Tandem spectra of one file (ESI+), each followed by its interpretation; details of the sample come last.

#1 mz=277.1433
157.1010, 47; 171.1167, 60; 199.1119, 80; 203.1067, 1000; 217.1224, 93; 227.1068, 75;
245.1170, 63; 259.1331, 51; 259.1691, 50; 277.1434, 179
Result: Composition C16H21O4+; not identified further. Observed at 9.5 min.
Peak formulas, by exact mass: 157.1010 C12H13+ (C4H8O4 lost) | 171.1167 C13H15+ (C3H6O4 lost) | 199.1119 C14H15O+ (C2H6O3 lost) | 203.1067 C13H15O2+ (C3H6O2 lost) | 217.1224 C14H17O2+ (C2H4O2 lost) | 227.1068 C15H15O2+ (CH6O2 lost) | 245.1170 C15H17O3+ (CH4O lost) | 259.1331 C16H19O3+ (H2O lost) | 277.1434 C16H21O4+ (precursor)

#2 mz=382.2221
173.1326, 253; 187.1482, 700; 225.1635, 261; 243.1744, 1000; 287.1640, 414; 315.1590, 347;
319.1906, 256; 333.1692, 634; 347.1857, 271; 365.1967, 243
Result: C20H32NO6+; most likely C20H28O6 as [M+NH4]+. No structure assigned. Observed at 9.1 min.
Peak formulas, by exact mass: 173.1326 C13H17+ | 187.1482 C14H19+ (C6H13NO6 lost) | 225.1635 C17H21+ (C3H11NO6 lost) | 243.1744 C17H23O+ (C3H9NO5 lost) | 287.1640 C18H23O3+ (C2H9NO3 lost) | 315.1590 C19H23O4+ (CH9NO2 lost) | 319.1906 C19H27O4+ (CH5NO2 lost) | 333.1692 C19H25O5+ (CH7NO lost) | 347.1857 C20H27O5+ (H2O + NH3 lost) | 365.1967 C20H29O6+ (NH3 lost)

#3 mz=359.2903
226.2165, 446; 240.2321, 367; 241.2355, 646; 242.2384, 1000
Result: No confident match or formula. Observed at 9.1 min.

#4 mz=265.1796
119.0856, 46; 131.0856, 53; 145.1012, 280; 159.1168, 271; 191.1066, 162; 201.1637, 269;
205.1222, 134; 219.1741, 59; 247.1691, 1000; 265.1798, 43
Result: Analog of parthenolide (C=C1C(=O)OC2C1CCC(C)=CCCC1(C)OC21); mass difference +16.0313, +CH4. (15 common, 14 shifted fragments) Ion C16H25O3+, neutral C16H24O3. The scaffold is a hypothesis. Observed at 9.5 min.
Peak formulas, by exact mass: 119.0856 C9H11+ (C7H14O3 lost) | 131.0856 C10H11+ (C6H14O3 lost) | 159.1168 C12H15+ (C4H10O3 lost) | 191.1066 C12H15O2+ (C4H10O lost) | 201.1637 C15H21+ (CH2O2 + H2O lost) | 205.1222 C13H17O2+ (C3H8O lost) | 219.1741 C15H23O+ (CH2O2 lost) | 247.1691 C16H23O2+ (H2O lost) | 265.1798 C16H25O3+ (precursor)

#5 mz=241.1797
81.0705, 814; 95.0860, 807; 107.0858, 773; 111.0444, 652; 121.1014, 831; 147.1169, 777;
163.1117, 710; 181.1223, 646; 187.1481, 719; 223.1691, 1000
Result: Composition C14H25O3+; not identified further. Observed at 9.1 min.
Peak formulas, by exact mass: 81.0705 C6H9+ (C8H16O3 lost) | 95.0860 C7H11+ (C7H14O3 lost) | 107.0858 C8H11+ (C6H14O3 lost) | 111.0444 C6H7O2+ (C8H18O lost) | 121.1014 C9H13+ (C5H12O3 lost) | 147.1169 C11H15+ (C3H10O3 lost) | 163.1117 C11H15O+ (C3H10O2 lost) | 181.1223 C11H17O2+ (C3H8O lost) | 187.1481 C14H19+ (3 H2O lost) | 223.1691 C14H23O2+ (H2O lost)

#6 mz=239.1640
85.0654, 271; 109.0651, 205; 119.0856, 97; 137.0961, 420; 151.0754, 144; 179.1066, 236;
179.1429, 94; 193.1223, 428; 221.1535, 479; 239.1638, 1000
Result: C14H23O3+; most likely C14H22O3 as [M+H]+. No structure assigned. Observed at 9.0 min.
Peak formulas, by exact mass: 85.0654 C5H9O+ (C9H14O2 lost) | 109.0651 C7H9O+ (C7H14O2 lost) | 119.0856 C9H11+ (C5H12O3 lost) | 137.0961 C9H13O+ (C5H10O2 lost) | 151.0754 C9H11O2+ (C5H12O lost) | 179.1066 C11H15O2+ (C3H8O lost) | 179.1429 C12H19O+ (C2H4O2 lost) | 193.1223 C12H17O2+ (C2H6O lost) | 221.1535 C14H21O2+ (H2O lost) | 239.1638 C14H23O3+ (precursor)

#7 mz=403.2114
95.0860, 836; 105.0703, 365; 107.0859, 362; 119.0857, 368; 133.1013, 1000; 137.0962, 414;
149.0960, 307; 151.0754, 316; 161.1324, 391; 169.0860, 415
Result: C23H31O6+; most likely C23H30O6 as [M+H]+. No structure assigned. Observed at 9.5 min.
Peak formulas, by exact mass: 95.0860 C7H11+ | 105.0703 C8H9+ | 107.0859 C8H11+ | 119.0857 C9H11+ | 133.1013 C10H13+ | 137.0962 C9H13O+ | 149.0960 C10H13O+ | 151.0754 C9H11O2+ | 161.1324 C12H17+ | 169.0860 C9H13O3+

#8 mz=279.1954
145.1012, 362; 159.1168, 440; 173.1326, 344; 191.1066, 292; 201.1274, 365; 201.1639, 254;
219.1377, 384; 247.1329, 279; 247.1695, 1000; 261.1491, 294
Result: Composition C17H27O3+; not identified further. Observed at 9.2 min.
Peak formulas, by exact mass: 159.1168 C12H15+ (C5H12O3 lost) | 173.1326 C13H17+ (C4H10O3 lost) | 191.1066 C12H15O2+ (C5H12O lost) | 201.1274 C14H17O+ (C3H10O2 lost) | 201.1639 C15H21+ (C2H6O3 lost) | 219.1377 C14H19O2+ (C3H8O lost) | 247.1695 C16H23O2+ (CH4O lost)

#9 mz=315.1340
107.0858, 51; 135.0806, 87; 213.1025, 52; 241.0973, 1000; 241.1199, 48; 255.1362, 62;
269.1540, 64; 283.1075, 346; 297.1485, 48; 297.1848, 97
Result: C17H19N2O4+; most likely C17H18N2O4 as [M+H]+. No structure assigned. Observed at 9.1 min.
Peak formulas, by exact mass: 107.0858 C8H11+ | 135.0806 C9H11O+ (C8H8N2O3 lost) | 213.1025 C13H13N2O+ (C4H6O3 lost) | 241.0973 C14H13N2O2+ (C3H6O2 lost) | 283.1075 C16H15N2O3+ (CH4O lost)

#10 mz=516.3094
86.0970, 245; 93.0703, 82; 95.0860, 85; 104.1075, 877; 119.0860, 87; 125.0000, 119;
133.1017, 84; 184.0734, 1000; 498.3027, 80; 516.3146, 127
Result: LPC 18:4, C26H46NO7P, [M+H]+; lysophosphatidylcholine by its class-specific fragments. The chain is known only by its carbons and double bonds. Observed at 9.5 min.
Peak formulas, by exact mass: 86.0970 C5H12N+ | 93.0703 C7H9+ | 95.0860 C7H11+ | 104.1075 C5H14NO+ | 119.0860 C9H11+ | 125.0000 C2H6O4P+ | 133.1017 C10H13+ | 184.0734 C5H15NO4P+ | 516.3146 C26H47NO7P+ (precursor)

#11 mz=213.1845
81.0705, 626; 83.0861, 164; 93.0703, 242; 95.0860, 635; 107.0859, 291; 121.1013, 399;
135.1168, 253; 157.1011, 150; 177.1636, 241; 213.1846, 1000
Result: Composition C13H25O2+; not identified further. Observed at 9.6 min.
Peak formulas, by exact mass: 81.0705 C6H9+ (C7H16O2 lost) | 83.0861 C6H11+ (C7H14O2 lost) | 93.0703 C7H9+ (C6H16O2 lost) | 95.0860 C7H11+ (C6H14O2 lost) | 107.0859 C8H11+ (C5H14O2 lost) | 135.1168 C10H15+ (C3H10O2 lost) | 177.1636 C13H21+ (2 H2O lost) | 213.1846 C13H25O2+ (precursor)

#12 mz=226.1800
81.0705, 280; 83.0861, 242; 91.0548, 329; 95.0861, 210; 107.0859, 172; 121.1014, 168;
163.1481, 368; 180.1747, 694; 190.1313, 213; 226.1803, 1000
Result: Composition C13H24NO2+; not identified further. Observed at 9.1 min.
Peak formulas, by exact mass: 81.0705 C6H9+ (C7H15NO2 lost) | 83.0861 C6H11+ (C7H13NO2 lost) | 91.0548 C7H7+ (C6H17NO2 lost) | 95.0861 C7H11+ (C6H13NO2 lost) | 107.0859 C8H11+ (C5H13NO2 lost) | 121.1014 C9H13+ (C4H11NO2 lost) | 163.1481 C12H19+ (CH5NO2 lost) | 180.1747 C12H22N+ (CH2O2 lost) | 226.1803 C13H24NO2+ (precursor)

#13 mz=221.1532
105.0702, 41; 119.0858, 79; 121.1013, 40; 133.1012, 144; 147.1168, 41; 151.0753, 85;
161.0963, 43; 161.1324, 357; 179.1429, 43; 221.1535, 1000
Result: Composition C14H21O2+; not identified further. Observed at 9.6 min.
Peak formulas, by exact mass: 105.0702 C8H9+ (C6H12O2 lost) | 119.0858 C9H11+ (C5H10O2 lost) | 121.1013 C9H13+ (C5H8O2 lost) | 133.1012 C10H13+ (C4H8O2 lost) | 147.1168 C11H15+ (C3H6O2 lost) | 151.0753 C9H11O2+ (C5H10 lost) | 161.0963 C11H13O+ (C3H8O lost) | 161.1324 C12H17+ (C2H4O2 lost) | 179.1429 C12H19O+ (C2H2O lost) | 221.1535 C14H21O2+ (precursor)

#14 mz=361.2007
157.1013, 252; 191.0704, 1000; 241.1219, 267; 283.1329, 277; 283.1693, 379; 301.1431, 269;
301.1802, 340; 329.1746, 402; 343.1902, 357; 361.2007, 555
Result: Composition C21H29O5+; not identified further. Observed at 9.4 min.
Peak formulas, by exact mass: 157.1013 C12H13+ | 191.0704 C11H11O3+ (C10H18O2 lost) | 241.1219 C16H17O2+ (C5H12O3 lost) | 283.1329 C18H19O3+ (C3H10O2 lost) | 283.1693 C19H23O2+ (C2H6O3 lost) | 301.1431 C18H21O4+ (C3H8O lost) | 301.1802 C19H25O3+ (C2H4O2 lost) | 329.1746 C20H25O4+ (CH4O lost) | 343.1902 C21H27O4+ (H2O lost) | 361.2007 C21H29O5+ (precursor)

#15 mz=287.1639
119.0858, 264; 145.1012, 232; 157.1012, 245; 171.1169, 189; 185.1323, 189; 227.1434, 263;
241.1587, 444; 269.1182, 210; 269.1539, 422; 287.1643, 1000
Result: Composition C18H23O3+; not identified further. Observed at 9.1 min.
Peak formulas, by exact mass: 119.0858 C9H11+ (C9H12O3 lost) | 157.1012 C12H13+ (C6H10O3 lost) | 171.1169 C13H15+ (C5H8O3 lost) | 185.1323 C14H17+ (C4H6O3 lost) | 227.1434 C16H19O+ (C2H4O2 lost) | 241.1587 C17H21O+ (CH2O2 lost) | 269.1539 C18H21O2+ (H2O lost) | 287.1643 C18H23O3+ (precursor)

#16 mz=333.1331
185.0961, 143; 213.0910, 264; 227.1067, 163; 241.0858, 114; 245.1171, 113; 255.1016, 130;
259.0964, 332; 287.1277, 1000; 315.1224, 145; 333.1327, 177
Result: C18H21O6+; most likely C18H20O6 as [M+H]+. No structure assigned. Observed at 9.4 min.
Peak formulas, by exact mass: 185.0961 C13H13O+ (C5H8O5 lost) | 213.0910 C14H13O2+ (C4H8O4 lost) | 227.1067 C15H15O2+ (C3H6O4 lost) | 241.0858 C15H13O3+ (C3H8O3 lost) | 245.1171 C15H17O3+ (C3H4O3 lost) | 255.1016 C16H15O3+ (C2H6O3 lost) | 259.0964 C15H15O4+ (C3H6O2 lost) | 287.1277 C17H19O4+ (CH2O2 lost) | 315.1224 C18H19O5+ (H2O lost) | 333.1327 C18H21O6+ (precursor)

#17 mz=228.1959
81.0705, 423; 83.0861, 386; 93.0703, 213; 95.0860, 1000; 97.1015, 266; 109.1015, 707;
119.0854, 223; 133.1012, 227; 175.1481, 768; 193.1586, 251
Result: Composition C13H26NO2+; not identified further. Observed at 9.4 min.
Peak formulas, by exact mass: 81.0705 C6H9+ (C7H17NO2 lost) | 83.0861 C6H11+ (C7H15NO2 lost) | 93.0703 C7H9+ (C6H17NO2 lost) | 95.0860 C7H11+ (C6H15NO2 lost) | 97.1015 C7H13+ (C6H13NO2 lost) | 109.1015 C8H13+ (C5H13NO2 lost) | 119.0854 C9H11+ (C4H15NO2 lost) | 133.1012 C10H13+ (C3H13NO2 lost) | 175.1481 C13H19+ (2 H2O + NH3 lost) | 193.1586 C13H21O+ (H2O + NH3 lost)

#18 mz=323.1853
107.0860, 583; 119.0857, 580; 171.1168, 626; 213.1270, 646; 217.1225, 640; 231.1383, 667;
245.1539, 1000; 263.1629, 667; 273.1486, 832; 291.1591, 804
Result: C18H27O5+; most likely C18H26O5 as [M+H]+. No structure assigned. Observed at 9.2 min.
Peak formulas, by exact mass: 107.0860 C8H11+ | 119.0857 C9H11+ | 171.1168 C13H15+ (C5H12O5 lost) | 213.1270 C15H17O+ (C3H10O4 lost) | 217.1225 C14H17O2+ (C4H10O3 lost) | 231.1383 C15H19O2+ (C3H8O3 lost) | 245.1539 C16H21O2+ (C2H6O3 lost) | 273.1486 C17H21O3+ (CH6O2 lost) | 291.1591 C17H23O4+ (CH4O lost)

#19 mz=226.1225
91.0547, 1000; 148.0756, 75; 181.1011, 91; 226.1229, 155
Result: Composition C15H16NO+; not identified further. Observed at 9.0 min.
Peak formulas, by exact mass: 91.0547 C7H7+ (C8H9NO lost) | 148.0756 C9H10NO+ (C6H6 lost) | 181.1011 C14H13+ (CH3NO lost) | 226.1229 C15H16NO+ (precursor)

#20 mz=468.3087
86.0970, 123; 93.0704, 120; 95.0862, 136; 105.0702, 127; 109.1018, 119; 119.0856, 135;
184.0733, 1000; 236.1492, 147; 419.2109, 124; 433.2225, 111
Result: [M+H]+ of LPC 14:0, C22H46NO7P (rule-based lipid annotation). Observed at 9.6 min.
Peak formulas, by exact mass: 86.0970 C5H12N+ | 93.0704 C7H9+ | 95.0862 C7H11+ | 105.0702 C8H9+ | 109.1018 C8H13+ | 119.0856 C9H11+ | 184.0733 C5H15NO4P+

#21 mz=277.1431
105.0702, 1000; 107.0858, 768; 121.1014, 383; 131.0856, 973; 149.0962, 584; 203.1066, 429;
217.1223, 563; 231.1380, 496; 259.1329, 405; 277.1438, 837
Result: Composition C16H21O4+; not identified further. Observed at 9.1 min.
Peak formulas, by exact mass: 105.0702 C8H9+ (C8H12O4 lost) | 107.0858 C8H11+ (C8H10O4 lost) | 121.1014 C9H13+ (C7H8O4 lost) | 131.0856 C10H11+ (C6H10O4 lost) | 149.0962 C10H13O+ (C6H8O3 lost) | 203.1066 C13H15O2+ (C3H6O2 lost) | 217.1223 C14H17O2+ (C2H4O2 lost) | 231.1380 C15H19O2+ (CH2O2 lost) | 259.1329 C16H19O3+ (H2O lost) | 277.1438 C16H21O4+ (precursor)

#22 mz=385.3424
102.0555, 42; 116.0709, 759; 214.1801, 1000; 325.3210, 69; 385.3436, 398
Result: C22H45N2O3+; most likely C22H44N2O3 as [M+H]+. No structure assigned. Observed at 9.5 min.
Peak formulas, by exact mass: 102.0555 C4H8NO2+ | 116.0709 C5H10NO2+ | 214.1801 C12H24NO2+ (C10H21NO lost) | 325.3210 C20H41N2O+ (C2H4O2 lost) | 385.3436 C22H45N2O3+ (precursor)

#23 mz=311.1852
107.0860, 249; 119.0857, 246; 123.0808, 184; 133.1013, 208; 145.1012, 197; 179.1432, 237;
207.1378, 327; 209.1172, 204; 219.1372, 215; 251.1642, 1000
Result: Composition C17H27O5+; not identified further. Observed at 9.3 min.
Peak formulas, by exact mass: 107.0860 C8H11+ | 119.0857 C9H11+ (C8H16O5 lost) | 123.0808 C8H11O+ (C9H16O4 lost) | 133.1013 C10H13+ (C7H14O5 lost) | 179.1432 C12H19O+ (C5H8O4 lost) | 207.1378 C13H19O2+ (C4H8O3 lost) | 209.1172 C12H17O3+ (C5H10O2 lost) | 251.1642 C15H23O3+ (C2H4O2 lost)

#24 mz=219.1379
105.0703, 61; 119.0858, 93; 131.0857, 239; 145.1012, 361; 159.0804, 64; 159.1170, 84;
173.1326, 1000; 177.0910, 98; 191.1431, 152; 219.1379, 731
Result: Composition C14H19O2+; not identified further. Observed at 9.6 min.
Peak formulas, by exact mass: 105.0703 C8H9+ (C6H10O2 lost) | 119.0858 C9H11+ (C5H8O2 lost) | 131.0857 C10H11+ (C4H8O2 lost) | 159.0804 C11H11O+ (C3H8O lost) | 159.1170 C12H15+ (C2H4O2 lost) | 173.1326 C13H17+ (CH2O2 lost) | 177.0910 C11H13O2+ (C3H6 lost) | 191.1431 C13H19O+ (CO lost) | 219.1379 C14H19O2+ (precursor)

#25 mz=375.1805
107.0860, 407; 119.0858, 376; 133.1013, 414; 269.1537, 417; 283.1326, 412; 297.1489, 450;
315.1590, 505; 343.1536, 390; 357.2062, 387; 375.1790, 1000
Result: Composition C21H27O6+; not identified further. Observed at 9.5 min.
Peak formulas, by exact mass: 107.0860 C8H11+ | 119.0858 C9H11+ | 133.1013 C10H13+ | 269.1537 C18H21O2+ (C3H6O4 lost) | 283.1326 C18H19O3+ (C3H8O3 lost) | 297.1489 C19H21O3+ (C2H6O3 lost) | 315.1590 C19H23O4+ (C2H4O2 lost) | 343.1536 C20H23O5+ (CH4O lost) | 375.1790 C21H27O6+ (precursor)

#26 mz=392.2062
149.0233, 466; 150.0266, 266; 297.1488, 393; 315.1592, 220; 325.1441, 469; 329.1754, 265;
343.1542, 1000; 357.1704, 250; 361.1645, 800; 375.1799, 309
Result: C21H30NO6+; most likely C21H26O6 as [M+NH4]+. No structure assigned. Observed at 9.2 min.
Peak formulas, by exact mass: 149.0233 C8H5O3+ | 297.1488 C19H21O3+ (C2H9NO3 lost) | 315.1592 C19H23O4+ (C2H7NO2 lost) | 325.1441 C20H21O4+ (CH9NO2 lost) | 329.1754 C20H25O4+ (CH5NO2 lost) | 343.1542 C20H23O5+ (CH7NO lost) | 357.1704 C21H25O5+ (H2O + NH3 lost) | 361.1645 C20H25O6+ (CH5N lost) | 375.1799 C21H27O6+ (NH3 lost)

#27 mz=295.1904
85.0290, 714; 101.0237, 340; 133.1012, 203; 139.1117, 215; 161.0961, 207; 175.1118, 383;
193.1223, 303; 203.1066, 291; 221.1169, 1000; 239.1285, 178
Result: C17H27O4+; most likely C17H26O4 as [M+H]+. No structure assigned. Observed at 9.6 min.
Peak formulas, by exact mass: 85.0290 C4H5O2+ | 101.0237 C4H5O3+ (C13H22O lost) | 133.1012 C10H13+ (C7H14O4 lost) | 139.1117 C9H15O+ (C8H12O3 lost) | 161.0961 C11H13O+ (C6H14O3 lost) | 175.1118 C12H15O+ (C5H12O3 lost) | 193.1223 C12H17O2+ (C5H10O2 lost) | 221.1169 C13H17O3+ (C4H10O lost) | 239.1285 C13H19O4+ (C4H8 lost)

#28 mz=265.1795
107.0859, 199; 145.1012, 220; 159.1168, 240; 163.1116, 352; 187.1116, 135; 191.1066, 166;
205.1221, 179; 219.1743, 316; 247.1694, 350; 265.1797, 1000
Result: Composition C16H25O3+; not identified further. Observed at 9.0 min.
Peak formulas, by exact mass: 107.0859 C8H11+ (C8H14O3 lost) | 159.1168 C12H15+ (C4H10O3 lost) | 163.1116 C11H15O+ (C5H10O2 lost) | 187.1116 C13H15O+ (C3H10O2 lost) | 191.1066 C12H15O2+ (C4H10O lost) | 205.1221 C13H17O2+ (C3H8O lost) | 219.1743 C15H23O+ (CH2O2 lost) | 247.1694 C16H23O2+ (H2O lost) | 265.1797 C16H25O3+ (precursor)

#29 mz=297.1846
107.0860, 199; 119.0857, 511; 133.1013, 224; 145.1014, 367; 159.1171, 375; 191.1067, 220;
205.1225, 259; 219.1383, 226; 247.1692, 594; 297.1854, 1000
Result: Composition C20H25O2+; not identified further. Observed at 9.1 min.
Peak formulas, by exact mass: 107.0860 C8H11+ (C12H14O2 lost) | 119.0857 C9H11+ (C11H14O2 lost) | 133.1013 C10H13+ (C10H12O2 lost) | 159.1171 C12H15+ (C8H10O2 lost) | 191.1067 C12H15O2+ (C8H10 lost) | 205.1225 C13H17O2+ (C7H8 lost) | 219.1383 C14H19O2+ (C6H6 lost) | 247.1692 C16H23O2+ (C4H2 lost) | 297.1854 C20H25O2+ (precursor)

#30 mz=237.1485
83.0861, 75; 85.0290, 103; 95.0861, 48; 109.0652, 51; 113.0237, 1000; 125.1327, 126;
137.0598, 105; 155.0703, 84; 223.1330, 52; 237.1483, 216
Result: Composition C14H21O3+; not identified further. Observed at 9.3 min.
Peak formulas, by exact mass: 83.0861 C6H11+ (C8H10O3 lost) | 85.0290 C4H5O2+ (C10H16O lost) | 95.0861 C7H11+ (C7H10O3 lost) | 109.0652 C7H9O+ (C7H12O2 lost) | 113.0237 C5H5O3+ (C9H16 lost) | 125.1327 C9H17+ (C5H4O3 lost) | 137.0598 C8H9O2+ (C6H12O lost) | 155.0703 C8H11O3+ (C6H10 lost) | 223.1330 C13H19O3+ (CH2 lost) | 237.1483 C14H21O3+ (precursor)

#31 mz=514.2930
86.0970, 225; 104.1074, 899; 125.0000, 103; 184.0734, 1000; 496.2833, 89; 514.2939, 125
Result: [M+H]+ of LPC 18:5, C26H44NO7P (rule-based lipid annotation). Observed at 9.4 min.
Peak formulas, by exact mass: 86.0970 C5H12N+ | 104.1074 C5H14NO+ | 125.0000 C2H6O4P+ | 184.0734 C5H15NO4P+ | 496.2833 C26H43NO6P+ (H2O lost) | 514.2939 C26H45NO7P+ (precursor)

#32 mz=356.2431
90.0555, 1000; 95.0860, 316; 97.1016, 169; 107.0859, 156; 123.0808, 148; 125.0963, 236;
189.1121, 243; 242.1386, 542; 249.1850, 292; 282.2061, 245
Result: C19H34NO5+; most likely C19H33NO5 as [M+H]+. No structure assigned. Observed at 9.3 min.
Peak formulas, by exact mass: 90.0555 C3H8NO2+ | 95.0860 C7H11+ | 97.1016 C7H13+ | 107.0859 C8H11+ | 123.0808 C8H11O+ | 125.0963 C8H13O+ | 189.1121 C9H17O4+ (C10H17NO lost) | 242.1386 C12H20NO4+ (C7H14O lost) | 249.1850 C16H25O2+ (C3H9NO3 lost) | 282.2061 C16H28NO3+ (C3H6O2 lost)

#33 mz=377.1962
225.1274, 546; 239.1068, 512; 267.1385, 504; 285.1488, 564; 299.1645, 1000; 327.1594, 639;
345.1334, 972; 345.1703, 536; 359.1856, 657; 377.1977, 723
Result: Composition C21H29O6+; not identified further. Observed at 9.3 min.
Peak formulas, by exact mass: 225.1274 C16H17O+ (C5H12O5 lost) | 267.1385 C18H19O2+ (C3H10O4 lost) | 285.1488 C18H21O3+ (C3H8O3 lost) | 299.1645 C19H23O3+ (C2H6O3 lost) | 327.1594 C20H23O4+ (CH6O2 lost) | 345.1703 C20H25O5+ (CH4O lost) | 359.1856 C21H27O5+ (H2O lost) | 377.1977 C21H29O6+ (precursor)

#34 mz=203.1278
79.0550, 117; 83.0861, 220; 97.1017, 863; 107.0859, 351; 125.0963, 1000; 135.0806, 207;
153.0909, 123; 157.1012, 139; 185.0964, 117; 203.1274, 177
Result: Composition C10H19O4+; not identified further. May be an in-source fragment. Observed at 9.2 min.
Peak formulas, by exact mass: 79.0550 C6H7+ (C4H12O4 lost) | 83.0861 C6H11+ (C4H8O4 lost) | 97.1017 C7H13+ (C3H6O4 lost) | 107.0859 C8H11+ (C2H8O4 lost) | 125.0963 C8H13O+ (C2H6O3 lost) | 135.0806 C9H11O+ (CH8O3 lost) | 153.0909 C9H13O2+ (CH6O2 lost) | 203.1274 C10H19O4+ (precursor)

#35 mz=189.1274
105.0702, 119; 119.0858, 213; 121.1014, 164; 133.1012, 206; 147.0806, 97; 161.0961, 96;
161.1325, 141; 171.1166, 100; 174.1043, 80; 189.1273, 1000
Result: Composition C13H17O+; not identified further. Observed at 9.3 min.
Peak formulas, by exact mass: 105.0702 C8H9+ (C5H8O lost) | 119.0858 C9H11+ (C4H6O lost) | 121.1014 C9H13+ (C4H4O lost) | 133.1012 C10H13+ (C3H4O lost) | 147.0806 C10H11O+ (C3H6 lost) | 161.0961 C11H13O+ (C2H4 lost) | 161.1325 C12H17+ (CO lost) | 171.1166 C13H15+ (H2O lost) | 174.1043 C12H14O+• | 189.1273 C13H17O+ (precursor)

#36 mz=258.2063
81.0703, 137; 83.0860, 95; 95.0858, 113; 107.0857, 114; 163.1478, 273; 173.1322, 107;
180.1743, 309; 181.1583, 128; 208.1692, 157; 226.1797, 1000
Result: C14H28NO3+; most likely C14H27NO3 as [M+H]+. No structure assigned. Observed at 9.1 min.
Peak formulas, by exact mass: 81.0703 C6H9+ (C8H19NO3 lost) | 83.0860 C6H11+ (C8H17NO3 lost) | 95.0858 C7H11+ (C7H17NO3 lost) | 107.0857 C8H11+ (C6H17NO3 lost) | 163.1478 C12H19+ (C2H9NO3 lost) | 173.1322 C13H17+ (CH11NO3 lost) | 180.1743 C12H22N+ (C2H6O3 lost) | 181.1583 C12H21O+ (C2H7NO2 lost) | 208.1692 C13H22NO+ (CH6O2 lost) | 226.1797 C13H24NO2+ (CH4O lost)
Chance of each structure for C14H27NO3 [M+H]+: COC(=O)CCCCCCCCCCCC(N)=O (in silico) (0.09) | 14-amino-14-oxotetradecanoic acid, NC(=O)CCCCCCCCCCCCC(=O)O (in silico) (0.03) | not listed (0.88)

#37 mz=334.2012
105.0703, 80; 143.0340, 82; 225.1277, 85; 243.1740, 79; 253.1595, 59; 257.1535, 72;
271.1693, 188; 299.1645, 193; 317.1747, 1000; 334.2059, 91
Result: C19H28NO4+; most likely C19H24O4 as [M+NH4]+. No structure assigned. Observed at 9.5 min.
Peak formulas, by exact mass: 105.0703 C8H9+ | 143.0340 C6H7O4+ (C13H21N lost) | 225.1277 C16H17O+ (C3H11NO3 lost) | 243.1740 C17H23O+ (C2H5NO3 lost) | 253.1595 C18H21O+ (CH7NO3 lost) | 257.1535 C17H21O2+ (C2H7NO2 lost) | 271.1693 C18H23O2+ (CH5NO2 lost) | 299.1645 C19H23O3+ (H2O + NH3 lost) | 317.1747 C19H25O4+ (NH3 lost) | 334.2059 C19H28NO4+ (precursor)

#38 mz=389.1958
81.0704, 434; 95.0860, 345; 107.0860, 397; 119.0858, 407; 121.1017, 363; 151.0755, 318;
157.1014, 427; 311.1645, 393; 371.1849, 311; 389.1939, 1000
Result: No confident match or formula. Observed at 9.4 min.

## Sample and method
Source given for the study: environmental samples
MS platform: Q Exactive
Preparation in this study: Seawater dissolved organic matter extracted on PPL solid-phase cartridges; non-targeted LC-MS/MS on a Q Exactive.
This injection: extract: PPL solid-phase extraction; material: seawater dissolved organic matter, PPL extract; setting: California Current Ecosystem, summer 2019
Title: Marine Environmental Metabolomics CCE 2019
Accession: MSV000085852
